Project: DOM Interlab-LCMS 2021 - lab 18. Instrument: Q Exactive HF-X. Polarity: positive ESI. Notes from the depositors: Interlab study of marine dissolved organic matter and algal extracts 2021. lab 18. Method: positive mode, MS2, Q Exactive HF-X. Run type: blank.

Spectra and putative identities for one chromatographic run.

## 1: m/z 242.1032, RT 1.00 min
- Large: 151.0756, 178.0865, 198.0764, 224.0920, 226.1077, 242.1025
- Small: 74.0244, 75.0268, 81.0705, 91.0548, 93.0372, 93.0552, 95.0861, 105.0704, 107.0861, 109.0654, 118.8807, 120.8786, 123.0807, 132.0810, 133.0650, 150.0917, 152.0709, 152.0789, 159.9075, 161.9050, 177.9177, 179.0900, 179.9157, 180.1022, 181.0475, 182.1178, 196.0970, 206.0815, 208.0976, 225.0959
C11H16NO5+; most likely C11H15NO5 as [M+H]+. No structure assigned. Estimated probability 0.83.
Possible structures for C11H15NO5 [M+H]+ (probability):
CC(=CC=O)C1CNC(C(=O)O)C1CC(=O)O 0.31
not listed 0.69
Peak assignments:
242.1025 = precursor
224.0920 = C11H14NO4+ (loss of H2O)
198.0764 = C9H12NO4+ (loss of C2H4O)
196.0970 = C10H14NO3+ (loss of CH2O2)
180.1022 = C10H14NO2+ (loss of CH2O3)
178.0865 = C10H12NO2+ (loss of CH2O2 + H2O)
152.0709 = C8H10NO2+ (loss of C3H6O3)
151.0756 = C9H11O2+ (loss of C2H5NO3)
150.0917 = C9H12NO+ (loss of C2H4O4)
133.0650 = C9H9O+ (loss of C2H7NO4)
132.0810 = C9H10N+ (loss of C2H6O5)
109.0654 = C7H9O+ (loss of C4H7NO4)
105.0704 = C8H9+ (loss of C3H7NO5)
95.0861 = C7H11+ (loss of C4H5NO5)
91.0548 = C7H7+ (loss of C4H9NO5)
74.0244 = C2H4NO2+ (loss of C9H12O3)

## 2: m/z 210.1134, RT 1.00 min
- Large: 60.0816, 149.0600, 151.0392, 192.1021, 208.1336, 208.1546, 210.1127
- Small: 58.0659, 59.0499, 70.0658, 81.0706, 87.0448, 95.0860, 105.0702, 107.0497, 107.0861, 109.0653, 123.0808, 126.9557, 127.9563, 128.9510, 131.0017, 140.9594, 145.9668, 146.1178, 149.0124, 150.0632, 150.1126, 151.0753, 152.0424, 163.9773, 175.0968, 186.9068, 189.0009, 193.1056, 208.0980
The ion is C11H16NO3+. Estimated probability 0.95.
Peak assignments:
210.1127 = precursor
192.1021 = C11H14NO2+ (loss of H2O)
151.0753 = C9H11O2+ (loss of C2H5NO)
151.0392 = C8H7O3+ (loss of C3H9N)
149.0600 = C9H9O2+ (loss of C2H7NO)
123.0808 = C8H11O+ (loss of C3H5NO2)
109.0653 = C7H9O+ (loss of C4H7NO2)
107.0861 = C8H11+ (loss of C3H5NO3)
107.0497 = C7H7O+ (loss of C4H9NO2)
105.0702 = C8H9+ (loss of C3H7NO3)
95.0860 = C7H11+ (loss of C4H5NO3)
87.0448 = C4H7O2+ (loss of C7H9NO)
81.0706 = C6H9+ (loss of C5H7NO3)
70.0658 = C4H8N+ (loss of C7H8O3)
60.0816 = C3H10N+ (loss of C8H6O3)
59.0499 = C3H7O+ (loss of C8H9NO2)
58.0659 = C3H8N+ (loss of C8H8O3)

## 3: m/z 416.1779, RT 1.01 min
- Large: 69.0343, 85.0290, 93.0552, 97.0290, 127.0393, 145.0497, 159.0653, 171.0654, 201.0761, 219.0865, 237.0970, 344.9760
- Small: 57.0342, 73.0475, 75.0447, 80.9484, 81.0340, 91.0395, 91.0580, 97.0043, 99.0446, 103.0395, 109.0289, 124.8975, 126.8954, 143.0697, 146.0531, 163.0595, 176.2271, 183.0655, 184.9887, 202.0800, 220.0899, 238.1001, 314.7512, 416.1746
C15H30NO12+; most likely C15H26O12 as [M+NH4]+. No structure assigned. Estimated probability 0.97.
Peak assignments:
416.1746 = precursor
237.0970 = C9H17O7+ (loss of C6H13NO5)
219.0865 = C9H15O6+ (loss of C6H15NO6)
201.0761 = C9H13O5+
183.0655 = C9H11O4+
171.0654 = C8H11O4+
159.0653 = C7H11O4+
145.0497 = C6H9O4+
127.0393 = C6H7O3+
103.0395 = C4H7O3+
99.0446 = C5H7O2+
97.0290 = C5H5O2+
93.0552 = C3H9O3+
85.0290 = C4H5O2+
75.0447 = C3H7O2+
69.0343 = C4H5O+
57.0342 = C3H5O+

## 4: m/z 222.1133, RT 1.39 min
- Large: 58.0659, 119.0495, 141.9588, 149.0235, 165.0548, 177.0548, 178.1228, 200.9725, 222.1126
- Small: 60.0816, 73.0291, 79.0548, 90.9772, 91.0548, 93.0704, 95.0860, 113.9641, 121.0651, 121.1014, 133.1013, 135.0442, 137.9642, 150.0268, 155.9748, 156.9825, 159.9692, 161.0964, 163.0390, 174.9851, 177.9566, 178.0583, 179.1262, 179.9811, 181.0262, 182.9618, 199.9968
The ion is C12H16NO3+. Estimated probability 1.00.
Possible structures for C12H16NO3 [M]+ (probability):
C[N+](C)(C)CC(=O)c1ccc(C(=O)O)cc1 (in silico) 0.10
[2-(1,3-benzodioxol-5-yl)-2-oxoethyl]-trimethylazanium, C[N+](C)(C)CC(=O)c1ccc2c(c1)OCO2 0.03
not listed 0.87
Peak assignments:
222.1126 = precursor
178.1228 = C11H16NO+ (loss of CO2)
177.0548 = C10H9O3+ (loss of C2H7N)
165.0548 = C9H9O3+ (loss of C3H7N)
163.0390 = C9H7O3+ (loss of C3H9N)
149.0235 = C8H5O3+ (loss of C4H11N)
135.0442 = C8H7O2+ (loss of C4H9NO)
121.0651 = C8H9O+ (loss of C4H7NO2)
119.0495 = C8H7O+ (loss of C4H9NO2)
93.0704 = C7H9+ (loss of C5H7NO3)
91.0548 = C7H7+ (loss of C5H9NO3)
73.0291 = C3H5O2+ (loss of C9H11NO)
58.0659 = C3H8N+ (loss of C9H8O3)

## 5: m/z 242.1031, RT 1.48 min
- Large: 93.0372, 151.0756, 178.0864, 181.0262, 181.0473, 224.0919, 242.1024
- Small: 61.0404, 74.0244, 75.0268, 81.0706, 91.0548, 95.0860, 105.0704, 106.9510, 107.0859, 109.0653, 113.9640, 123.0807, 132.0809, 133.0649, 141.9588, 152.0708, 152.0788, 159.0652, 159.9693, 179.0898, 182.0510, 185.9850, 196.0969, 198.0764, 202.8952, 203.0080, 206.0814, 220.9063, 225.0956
C11H16NO5+; most likely C11H15NO5 as [M+H]+. No structure assigned. Class: Carboxylic acids and derivatives. Estimated probability 0.82.
Possible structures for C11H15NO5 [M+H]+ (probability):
CC(=CC=O)C1CNC(C(=O)O)C1CC(=O)O 0.30
not listed 0.70
Peak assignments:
242.1024 = precursor
224.0919 = C11H14NO4+ (loss of H2O)
198.0764 = C9H12NO4+ (loss of C2H4O)
196.0969 = C10H14NO3+ (loss of CH2O2)
178.0864 = C10H12NO2+ (loss of CH2O2 + H2O)
159.0652 = C7H11O4+ (loss of C4H5NO)
152.0708 = C8H10NO2+ (loss of C3H6O3)
151.0756 = C9H11O2+ (loss of C2H5NO3)
133.0649 = C9H9O+ (loss of C2H7NO4)
132.0809 = C9H10N+ (loss of C2H6O5)
109.0653 = C7H9O+ (loss of C4H7NO4)
105.0704 = C8H9+ (loss of C3H7NO5)
95.0860 = C7H11+ (loss of C4H5NO5)
91.0548 = C7H7+ (loss of C4H9NO5)
81.0706 = C6H9+ (loss of C5H7NO5)
74.0244 = C2H4NO2+ (loss of C9H12O3)

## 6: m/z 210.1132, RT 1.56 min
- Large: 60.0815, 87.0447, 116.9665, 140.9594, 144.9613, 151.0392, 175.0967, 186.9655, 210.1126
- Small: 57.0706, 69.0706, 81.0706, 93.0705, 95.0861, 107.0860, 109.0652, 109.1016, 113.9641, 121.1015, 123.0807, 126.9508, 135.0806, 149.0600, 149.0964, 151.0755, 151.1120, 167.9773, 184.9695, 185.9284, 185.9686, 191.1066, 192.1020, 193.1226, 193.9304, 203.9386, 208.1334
The ion is C11H16NO3+. Estimated probability 0.97.
Peak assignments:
210.1126 = precursor
192.1020 = C11H14NO2+ (loss of H2O)
151.1120 = C10H15O+ (loss of CHNO2)
151.0755 = C9H11O2+ (loss of C2H5NO)
151.0392 = C8H7O3+ (loss of C3H9N)
149.0964 = C10H13O+ (loss of CH3NO2)
149.0600 = C9H9O2+ (loss of C2H7NO)
135.0806 = C9H11O+ (loss of C2H5NO2)
123.0807 = C8H11O+ (loss of C3H5NO2)
121.1015 = C9H13+ (loss of C2H3NO3)
109.1016 = C8H13+ (loss of C3H3NO3)
109.0652 = C7H9O+ (loss of C4H7NO2)
107.0860 = C8H11+ (loss of C3H5NO3)
95.0861 = C7H11+ (loss of C4H5NO3)
93.0705 = C7H9+ (loss of C4H7NO3)
87.0447 = C4H7O2+ (loss of C7H9NO)
81.0706 = C6H9+ (loss of C5H7NO3)
69.0706 = C5H9+ (loss of C6H7NO3)
60.0815 = C3H10N+ (loss of C8H6O3)
57.0706 = C4H9+ (loss of C7H7NO3)

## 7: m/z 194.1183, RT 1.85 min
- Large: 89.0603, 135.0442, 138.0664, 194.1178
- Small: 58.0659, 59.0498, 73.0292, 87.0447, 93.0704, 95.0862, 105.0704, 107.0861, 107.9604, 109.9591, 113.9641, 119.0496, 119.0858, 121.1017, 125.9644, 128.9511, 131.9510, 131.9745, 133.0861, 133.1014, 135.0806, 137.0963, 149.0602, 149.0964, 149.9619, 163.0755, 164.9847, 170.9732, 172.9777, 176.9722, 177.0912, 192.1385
The ion is C11H16NO2+. Estimated probability 0.99.
Peak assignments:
194.1178 = precursor
177.0912 = C11H13O2+ (loss of NH3)
163.0755 = C10H11O2+ (loss of CH5N)
149.0964 = C10H13O+ (loss of CH3NO)
149.0602 = C9H9O2+ (loss of C2H7N)
137.0963 = C9H13O+ (loss of C2H3NO)
135.0806 = C9H11O+ (loss of C2H5NO)
135.0442 = C8H7O2+ (loss of C3H9N)
133.1014 = C10H13+ (loss of CH3NO2)
121.1017 = C9H13+ (loss of C2H3NO2)
119.0858 = C9H11+ (loss of C2H5NO2)
119.0496 = C8H7O+ (loss of C3H9NO)
107.0861 = C8H11+ (loss of C3H5NO2)
105.0704 = C8H9+ (loss of C3H7NO2)
95.0862 = C7H11+ (loss of C4H5NO2)
93.0704 = C7H9+ (loss of C4H7NO2)
87.0447 = C4H7O2+ (loss of C7H9N)
73.0292 = C3H5O2+ (loss of C8H11N)
59.0498 = C3H7O+ (loss of C8H9NO)
58.0659 = C3H8N+ (loss of C8H8O2)

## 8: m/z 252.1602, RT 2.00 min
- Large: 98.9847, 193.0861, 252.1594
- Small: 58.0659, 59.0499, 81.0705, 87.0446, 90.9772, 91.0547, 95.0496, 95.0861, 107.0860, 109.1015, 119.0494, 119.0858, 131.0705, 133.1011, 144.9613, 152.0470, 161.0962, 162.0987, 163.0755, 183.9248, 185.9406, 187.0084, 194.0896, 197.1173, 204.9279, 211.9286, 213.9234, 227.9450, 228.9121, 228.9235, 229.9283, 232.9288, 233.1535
The ion is C14H22NO3+. Estimated probability 0.96.
Peak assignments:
252.1594 = precursor
197.1173 = C11H17O3+ (loss of C3H5N)
193.0861 = C11H13O3+ (loss of C3H9N)
163.0755 = C10H11O2+ (loss of C4H11NO)
152.0470 = C8H8O3+•
131.0705 = C6H11O3+ (loss of C8H11N)
119.0858 = C9H11+ (loss of C5H11NO3)
119.0494 = C8H7O+ (loss of C6H15NO2)
109.1015 = C8H13+ (loss of C6H9NO3)
107.0860 = C8H11+ (loss of C6H11NO3)
95.0861 = C7H11+ (loss of C7H11NO3)
95.0496 = C6H7O+ (loss of C8H15NO2)
91.0547 = C7H7+ (loss of C7H15NO3)
87.0446 = C4H7O2+ (loss of C10H15NO)
81.0705 = C6H9+ (loss of C8H13NO3)
59.0499 = C3H7O+ (loss of C11H15NO2)
58.0659 = C3H8N+ (loss of C11H14O3)

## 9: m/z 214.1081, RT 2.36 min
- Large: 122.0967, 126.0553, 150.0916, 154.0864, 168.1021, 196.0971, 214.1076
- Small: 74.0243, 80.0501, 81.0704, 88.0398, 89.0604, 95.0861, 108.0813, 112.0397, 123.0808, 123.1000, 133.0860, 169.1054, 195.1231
[M+H]+ of kainic acid (C10H15NO4); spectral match. C=C(C)C1CNC(C(=O)O)C1CC(=O)O. Class: Organic acids and derivatives / Carboxylic acids and derivatives.
Peak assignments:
214.1076 = precursor
196.0971 = C10H14NO3+ (loss of H2O)
168.1021 = C9H14NO2+ (loss of CH2O2)
154.0864 = C8H12NO2+ (loss of C2H4O2)
150.0916 = C9H12NO+ (loss of CH2O2 + H2O)
126.0553 = C6H8NO2+ (loss of C4H8O2)
123.0808 = C8H11O+ (loss of C2H5NO3)
122.0967 = C8H12N+ (loss of C2H4O4)
112.0397 = C5H6NO2+ (loss of C5H10O2)
108.0813 = C7H10N+ (loss of C3H6O4)
95.0861 = C7H11+ (loss of C3H5NO4)
88.0398 = C3H6NO2+ (loss of C7H10O2)
81.0704 = C6H9+ (loss of C4H7NO4)
80.0501 = C5H6N+ (loss of C5H10O4)
74.0243 = C2H4NO2+ (loss of C8H12O2)

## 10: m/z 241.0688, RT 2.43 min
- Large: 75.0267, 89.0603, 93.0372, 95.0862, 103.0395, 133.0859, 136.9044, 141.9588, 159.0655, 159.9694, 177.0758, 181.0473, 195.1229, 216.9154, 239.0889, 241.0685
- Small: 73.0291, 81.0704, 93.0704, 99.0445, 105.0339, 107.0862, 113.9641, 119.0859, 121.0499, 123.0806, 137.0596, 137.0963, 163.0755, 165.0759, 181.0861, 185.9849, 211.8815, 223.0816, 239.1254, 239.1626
C9H14NaO6+; most likely C9H14O6 as [M+Na]+. No structure assigned. Estimated probability 0.96.
Possible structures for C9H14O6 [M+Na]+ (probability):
triacetin, CC(=O)OCC(COC(C)=O)OC(C)=O 0.16
not listed 0.84
Peak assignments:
241.0685 = precursor
181.0473 = C7H10NaO4+ (loss of C2H4O2)
177.0758 = C7H13O5+ (loss of C2HNaO)
165.0759 = C6H13O5+ (loss of C3HNaO)
159.0655 = C7H11O4+ (loss of C2H3NaO2)
137.0596 = C8H9O2+ (loss of CH5NaO4)
133.0859 = C6H13O3+ (loss of C3HNaO3)
123.0806 = C8H11O+ (loss of CH3NaO5)
121.0499 = C4H9O4+ (loss of C5H5NaO2)
105.0339 = C7H5O+ (loss of C2H9NaO5)
103.0395 = C4H7O3+ (loss of C5H7NaO3)
99.0445 = C5H7O2+ (loss of C4H7NaO4)
95.0862 = C7H11+ (loss of C2H3NaO6)
93.0704 = C7H9+ (loss of C2H5NaO6)
89.0603 = C4H9O2+ (loss of C5H5NaO4)
81.0704 = C6H9+ (loss of C3H5NaO6)
73.0291 = C3H5O2+ (loss of C6H9NaO4)

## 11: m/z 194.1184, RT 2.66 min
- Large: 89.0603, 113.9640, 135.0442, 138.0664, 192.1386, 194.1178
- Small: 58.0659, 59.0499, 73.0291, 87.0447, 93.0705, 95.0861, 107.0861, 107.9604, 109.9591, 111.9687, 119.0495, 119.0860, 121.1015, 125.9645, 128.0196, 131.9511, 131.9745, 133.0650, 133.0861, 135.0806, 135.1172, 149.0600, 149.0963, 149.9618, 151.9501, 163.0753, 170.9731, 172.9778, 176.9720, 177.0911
The ion is C11H16NO2+. Estimated probability 0.99.
Peak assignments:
194.1178 = precursor
177.0911 = C11H13O2+ (loss of NH3)
163.0753 = C10H11O2+ (loss of CH5N)
149.0963 = C10H13O+ (loss of CH3NO)
149.0600 = C9H9O2+ (loss of C2H7N)
135.1172 = C10H15+ (loss of CHNO2)
135.0806 = C9H11O+ (loss of C2H5NO)
135.0442 = C8H7O2+ (loss of C3H9N)
133.0650 = C9H9O+ (loss of C2H7NO)
121.1015 = C9H13+ (loss of C2H3NO2)
119.0860 = C9H11+ (loss of C2H5NO2)
119.0495 = C8H7O+ (loss of C3H9NO)
107.0861 = C8H11+ (loss of C3H5NO2)
95.0861 = C7H11+ (loss of C4H5NO2)
93.0705 = C7H9+ (loss of C4H7NO2)
87.0447 = C4H7O2+ (loss of C7H9N)
73.0291 = C3H5O2+ (loss of C8H11N)
59.0499 = C3H7O+ (loss of C8H9NO)
58.0659 = C3H8N+ (loss of C8H8O2)

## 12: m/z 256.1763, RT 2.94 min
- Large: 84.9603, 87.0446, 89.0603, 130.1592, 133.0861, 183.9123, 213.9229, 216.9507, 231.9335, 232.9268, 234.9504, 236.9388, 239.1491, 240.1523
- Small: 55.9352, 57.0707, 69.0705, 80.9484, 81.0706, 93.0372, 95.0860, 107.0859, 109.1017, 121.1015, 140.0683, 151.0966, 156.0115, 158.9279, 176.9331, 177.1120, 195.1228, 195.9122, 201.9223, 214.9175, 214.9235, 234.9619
The ion is C10H26NO6+. Another ion of the same compound would help confirm this. Estimated probability 0.96.
Peak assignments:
239.1491 = C10H23O6+ (loss of NH3)
195.1228 = C8H19O5+ (loss of C2H7NO)
177.1120 = C8H17O4+ (loss of C2H9NO2)
151.0966 = C6H15O4+ (loss of C4H11NO2)
133.0861 = C6H13O3+ (loss of C4H13NO3)
121.1015 = C9H13+ (loss of CH13NO6)
109.1017 = C8H13+ (loss of C2H13NO6)
107.0859 = C8H11+ (loss of C2H15NO6)
95.0860 = C7H11+ (loss of C3H15NO6)
89.0603 = C4H9O2+ (loss of C6H17NO4)
87.0446 = C4H7O2+ (loss of C6H19NO4)
81.0706 = C6H9+ (loss of C4H17NO6)
69.0705 = C5H9+ (loss of C5H17NO6)
57.0707 = C4H9+ (loss of C6H17NO6)

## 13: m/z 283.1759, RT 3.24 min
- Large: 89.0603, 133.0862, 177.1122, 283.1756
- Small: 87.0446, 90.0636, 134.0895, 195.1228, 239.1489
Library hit: Hexaethylene glycol; C12H26O7; [M+H]+; OCCOCCOCCOCCOCCOCCO. No standard was run, so an isomer is possible.
Peak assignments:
283.1756 = precursor
239.1489 = C10H23O6+ (loss of C2H4O)
195.1228 = C8H19O5+ (loss of C4H8O2)
177.1122 = C8H17O4+ (loss of C4H10O3)
133.0862 = C6H13O3+ (loss of C6H14O4)
89.0603 = C4H9O2+ (loss of C8H18O5)
87.0446 = C4H7O2+ (loss of C8H20O5)

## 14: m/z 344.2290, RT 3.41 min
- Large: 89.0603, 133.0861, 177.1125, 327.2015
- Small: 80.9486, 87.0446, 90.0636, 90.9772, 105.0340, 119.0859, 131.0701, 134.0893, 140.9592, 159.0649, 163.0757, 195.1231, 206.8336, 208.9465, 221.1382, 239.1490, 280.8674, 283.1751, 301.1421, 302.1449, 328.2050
heptaethylene glycol, OCCOCCOCCOCCOCCOCCOCCO; C14H30O8, [M+NH4]+. No standard was run. Class: Organooxygen compounds. Estimated probability 0.94.
Possible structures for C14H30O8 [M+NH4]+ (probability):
heptaethylene glycol, OCCOCCOCCOCCOCCOCCOCCO 0.94
not listed 0.06
Peak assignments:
327.2015 = C14H31O8+ (loss of NH3)
239.1490 = C10H23O6+ (loss of C4H11NO2)
177.1125 = C8H17O4+ (loss of C6H17NO4)
163.0757 = C10H11O2+ (loss of C4H23NO6)
133.0861 = C6H13O3+
89.0603 = C4H9O2+
87.0446 = C4H7O2+

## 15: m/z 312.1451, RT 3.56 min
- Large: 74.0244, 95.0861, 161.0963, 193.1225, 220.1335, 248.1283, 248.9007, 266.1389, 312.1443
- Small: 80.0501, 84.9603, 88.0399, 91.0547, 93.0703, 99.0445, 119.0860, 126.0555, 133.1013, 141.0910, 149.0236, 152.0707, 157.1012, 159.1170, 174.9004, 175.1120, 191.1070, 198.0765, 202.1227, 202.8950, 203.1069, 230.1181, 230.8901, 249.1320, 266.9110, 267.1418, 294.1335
[M+H]+ of C15H21NO6. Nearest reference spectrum 3-Pyrrolidineacetic acid, 2-carboxy-4-[(1Z,3E,5R)-5-carboxy-1-methyl-1,3-hexadien-1-yl]-, (2S,3S,4S)-, CC(=CC=CC(C)C(=O)O)C1CNC(C(=O)O)C1CC(=O)O; the fit is partial, so an isomer is as likely. Compound class: Organic acids and derivatives / Carboxylic acids and derivatives.
Peak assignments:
312.1443 = precursor
266.1389 = C14H20NO4+ (loss of CH2O2)
248.1283 = C14H18NO3+ (loss of CH2O2 + H2O)
230.1181 = C14H16NO2+ (loss of CH6O4)
220.1335 = C13H18NO2+ (loss of C2H4O4)
203.1069 = C13H15O2+ (loss of C2H7NO4)
202.1227 = C13H16NO+ (loss of C2H6O5)
198.0765 = C9H12NO4+ (loss of C6H10O2)
193.1225 = C12H17O2+ (loss of C3H5NO4)
191.1070 = C12H15O2+ (loss of C3H7NO4)
175.1120 = C12H15O+ (loss of C3H7NO5)
161.0963 = C11H13O+ (loss of C4H9NO5)
159.1170 = C12H15+ (loss of C3H7NO6)
157.1012 = C12H13+ (loss of C3H9NO6)
152.0707 = C8H10NO2+ (loss of C7H12O4)
133.1013 = C10H13+ (loss of C5H9NO6)
126.0555 = C6H8NO2+ (loss of C9H14O4)
119.0860 = C9H11+ (loss of C6H11NO6)
95.0861 = C7H11+
88.0399 = C3H6NO2+
80.0501 = C5H6N+
74.0244 = C2H4NO2+

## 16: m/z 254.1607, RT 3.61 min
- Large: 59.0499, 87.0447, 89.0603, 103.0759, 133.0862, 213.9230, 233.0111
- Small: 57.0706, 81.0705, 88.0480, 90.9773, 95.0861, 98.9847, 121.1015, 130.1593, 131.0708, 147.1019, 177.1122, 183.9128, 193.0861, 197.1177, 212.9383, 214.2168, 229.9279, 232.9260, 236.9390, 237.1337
The ion is C10H24NO6+. Estimated probability 0.94.
Peak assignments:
237.1337 = C10H21O6+ (loss of NH3)
147.1019 = C7H15O3+ (loss of C3H9NO3)
133.0862 = C6H13O3+ (loss of C4H11NO3)
130.1593 = C8H20N+ (loss of C2H4O6)
103.0759 = C5H11O2+ (loss of C5H13NO4)
89.0603 = C4H9O2+ (loss of C6H15NO4)
87.0447 = C4H7O2+ (loss of C6H17NO4)
59.0499 = C3H7O+ (loss of C7H17NO5)

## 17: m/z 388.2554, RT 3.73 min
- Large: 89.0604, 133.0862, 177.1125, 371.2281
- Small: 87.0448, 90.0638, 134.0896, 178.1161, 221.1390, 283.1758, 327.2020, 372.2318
Octaethylene glycol, OCCOCCOCCOCCOCCOCCOCCOCCO; C16H34O9, [M+NH4]+. No standard was run. Class: Organooxygen compounds. Estimated probability 0.91.
Possible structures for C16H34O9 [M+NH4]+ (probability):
Octaethylene glycol, OCCOCCOCCOCCOCCOCCOCCOCCO 0.91
not listed 0.09
Peak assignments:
371.2281 = C16H35O9+ (loss of NH3)
283.1758 = C12H27O7+ (loss of C4H11NO2)
177.1125 = C8H17O4+
133.0862 = C6H13O3+
89.0604 = C4H9O2+
87.0448 = C4H7O2+

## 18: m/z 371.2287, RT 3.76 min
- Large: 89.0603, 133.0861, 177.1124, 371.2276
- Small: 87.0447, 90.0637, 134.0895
The ion is C16H35O9+. Class: Organooxygen compounds. Estimated probability 0.99. May be an in-source fragment of 17.
Peak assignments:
371.2276 = precursor
177.1124 = C8H17O4+ (loss of C8H18O5)
133.0861 = C6H13O3+
89.0603 = C4H9O2+
